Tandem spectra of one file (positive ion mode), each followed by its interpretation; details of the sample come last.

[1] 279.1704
95.0639 = 6, 103.0559 = 18 (C8H7+), 108.0475 = 9, 116.0843 = 7, 120.0456 = 7 (C7H6NO+), 120.0821 = 100 (C8H10N+),
121.0688 = 6, 121.0878 = 20, 149.0246 = 9 (C8H5O3+), 222.0350 = 8
Result: C15H23N2O3+; most likely C15H22N2O3 as [M+H]+. No structure assigned. Likely class: Carboxylic acids and derivatives. Confidence 0.90. Elutes at 3.6 min.

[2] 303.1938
105.0719 = 43, 117.0721 = 52, 143.0856 = 100 (C11H11+), 157.1000 = 67 (C12H13+), 159.1163 = 42 (C12H15+), 197.1299 = 47,
199.1446 = 87, 200.1502 = 44, 239.1794 = 70 (C18H23+ loss of CH2O2 + H2O), 257.1879 = 91 (C18H25O+ loss of CH2O2)
Result: Composition C19H27O3+; not identified further. Confidence 1.00. Elutes at 5.5 min.

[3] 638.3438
102.0635 = 31, 124.0748 = 19 (C7H10NO+), 133.0805 = 100 (C7H11F2+), 134.0850 = 20, 144.0708 = 21, 155.0906 = 26,
166.0799 = 16 (C5H10F2N3O+), 177.1038 = 49 (C10H13N2O+), 188.0963 = 19 (C6H11FN5O+), 210.1072 = 14 (C12H14F2N+)
Result: Level 4: C37H41F2N7O | [M+H]+. Elutes at 5.8 min.

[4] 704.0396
102.0643 = 32, 124.0779 = 39 (C4H11FNO2+), 133.0822 = 100, 144.0721 = 39, 146.0873 = 28, 155.0956 = 22,
166.0846 = 24, 177.1053 = 42, 221.1290 = 41, 704.0390 = 53 (precursor)
Result: C18H21FN7O18P2+ fits the precursor and fragments; [M+H]+ of C18H20FN7O18P2. Structure not assigned. Elutes at 6.0 min.

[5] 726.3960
102.0630 = 44, 124.0742 = 42, 133.0791 = 100 (C5H10FN2O+), 144.0700 = 34, 146.0865 = 27, 166.0801 = 29,
168.0990 = 19, 177.1037 = 67, 188.0923 = 28, 221.1249 = 24
Result: Level 4: C41H49F2N7O3 | [M+H]+. Elutes at 6.8 min.

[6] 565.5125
109.1013 = 20 (C8H13+), 111.1157 = 22 (C8H15+), 121.1013 = 31 (C9H13+), 135.1159 = 36 (C10H15+), 149.1306 = 26 (C11H17+), 163.1478 = 24 (C12H19+),
177.1611 = 25, 247.2399 = 68 (C18H31+), 265.2501 = 100 (C18H33O+), 266.2536 = 24
Result: Composition C36H69O4+; not identified further. Likely class: Fatty Acyls. Confidence 1.00. Elutes at 12.7 min.

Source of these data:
Organism: Homo sapiens
Acquired on: maXis
Study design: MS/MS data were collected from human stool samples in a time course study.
Sample: method: maXis instrument, MS/MS; material: stool
Dataset: Human Stool Study from Human Stool
Keywords: Human, Time Course, Stool
